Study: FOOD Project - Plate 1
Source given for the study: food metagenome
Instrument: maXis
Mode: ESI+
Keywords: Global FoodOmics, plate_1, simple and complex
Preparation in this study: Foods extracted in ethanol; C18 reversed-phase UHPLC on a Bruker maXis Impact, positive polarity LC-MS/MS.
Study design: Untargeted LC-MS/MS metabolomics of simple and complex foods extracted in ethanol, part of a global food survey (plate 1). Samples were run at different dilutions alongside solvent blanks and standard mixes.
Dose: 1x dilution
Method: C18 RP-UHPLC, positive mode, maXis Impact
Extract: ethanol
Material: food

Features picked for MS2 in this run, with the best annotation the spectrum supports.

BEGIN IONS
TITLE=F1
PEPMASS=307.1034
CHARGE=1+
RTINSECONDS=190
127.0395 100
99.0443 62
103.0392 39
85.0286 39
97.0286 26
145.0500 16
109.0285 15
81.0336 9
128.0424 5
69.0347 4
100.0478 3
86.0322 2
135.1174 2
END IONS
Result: Fragment formulas: 127.0395 C6H7O3+, 103.0392 C4H7O3+, 99.0443 C5H7O2+. Composition C12H19O9+; not identified further.
Chance of each structure: CC(O)(CC(=O)O)CC(=O)OCC1OC(O)C(O)C(O)C1O as [M+H-H2O]+, p=0.30; OCC1=CC(O)C(O)C(OC2C(CO)OC(O)C(O)C2O)O1 as [M+H-H2O]+, p=0.04; CC(=O)OCC1OC(OC2COC(=O)C2)C(O)C(O)C1O as [M+H]+ (in silico), p=0.04; not listed, p=0.62

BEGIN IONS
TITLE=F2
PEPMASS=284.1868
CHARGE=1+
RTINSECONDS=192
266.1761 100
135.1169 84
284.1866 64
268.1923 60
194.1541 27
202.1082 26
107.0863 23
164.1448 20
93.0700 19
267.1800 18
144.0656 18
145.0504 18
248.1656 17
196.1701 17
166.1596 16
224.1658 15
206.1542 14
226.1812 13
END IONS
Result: Composition C15H26NO4+; not identified further.

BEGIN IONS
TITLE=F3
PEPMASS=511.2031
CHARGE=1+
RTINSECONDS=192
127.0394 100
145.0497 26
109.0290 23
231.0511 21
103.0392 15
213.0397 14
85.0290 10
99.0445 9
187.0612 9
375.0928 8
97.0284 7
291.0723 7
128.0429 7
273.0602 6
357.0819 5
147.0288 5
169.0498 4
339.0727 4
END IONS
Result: Assigned ions: 231.0511 C9H11O7+, 145.0497 C6H9O4+, 127.0394 C6H7O3+, 109.0290 C6H5O2+. Likely formula C21H34O14 ([M+H]+, ion C21H35O14+).

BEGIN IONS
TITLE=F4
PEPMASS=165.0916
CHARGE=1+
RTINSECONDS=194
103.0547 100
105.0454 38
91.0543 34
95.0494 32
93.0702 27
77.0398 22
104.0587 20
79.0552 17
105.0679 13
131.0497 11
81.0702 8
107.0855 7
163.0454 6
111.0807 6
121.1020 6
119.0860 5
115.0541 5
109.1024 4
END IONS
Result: Peaks explained: 103.0547 C8H7+, 95.0494 C6H7O+, 91.0543 C7H7+. Composition C10H13O2+; not identified further.
Chance of each structure for C10H12O2 [M+H]+: Eugenol, C=CCc1ccc(O)c(OC)c1, p=0.30; not listed, p=0.70

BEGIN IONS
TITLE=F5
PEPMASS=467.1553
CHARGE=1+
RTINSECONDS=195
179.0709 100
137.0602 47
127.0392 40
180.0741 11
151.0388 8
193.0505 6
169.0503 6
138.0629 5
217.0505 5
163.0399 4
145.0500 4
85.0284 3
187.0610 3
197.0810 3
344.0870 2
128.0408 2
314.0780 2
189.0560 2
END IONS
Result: Composition C22H27O11+; not identified further.

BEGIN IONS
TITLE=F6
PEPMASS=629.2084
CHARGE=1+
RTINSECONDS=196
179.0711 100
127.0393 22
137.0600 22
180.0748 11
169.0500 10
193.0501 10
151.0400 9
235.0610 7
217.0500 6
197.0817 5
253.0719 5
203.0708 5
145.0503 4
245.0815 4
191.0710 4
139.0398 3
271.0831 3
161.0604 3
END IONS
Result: Main product ions: 179.0711 C10H11O3+, 137.0600 C8H9O2+, 127.0393 C6H7O3+. Composition C28H37O16+; not identified further.

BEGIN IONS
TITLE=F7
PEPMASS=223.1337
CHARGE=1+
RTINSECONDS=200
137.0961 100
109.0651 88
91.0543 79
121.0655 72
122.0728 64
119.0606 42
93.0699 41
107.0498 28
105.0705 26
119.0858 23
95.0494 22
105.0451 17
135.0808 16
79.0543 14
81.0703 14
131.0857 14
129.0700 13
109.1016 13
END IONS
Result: Likely formula C13H18O3 ([M+H]+, ion C13H19O3+).

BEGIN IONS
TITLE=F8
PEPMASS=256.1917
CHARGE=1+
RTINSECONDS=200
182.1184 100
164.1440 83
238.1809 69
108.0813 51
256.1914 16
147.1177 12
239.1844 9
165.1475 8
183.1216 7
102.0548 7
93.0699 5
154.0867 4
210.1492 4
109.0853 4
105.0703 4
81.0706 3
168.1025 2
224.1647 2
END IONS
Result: Main product ions: 238.1809 C14H24NO2+, 182.1184 C10H16NO2+, 164.1440 C11H18N+, 147.1177 C11H15+, 108.0813 C7H10N+, 102.0548 C4H8NO2+. Likely formula C14H25NO3 ([M+H]+, ion C14H26NO3+).
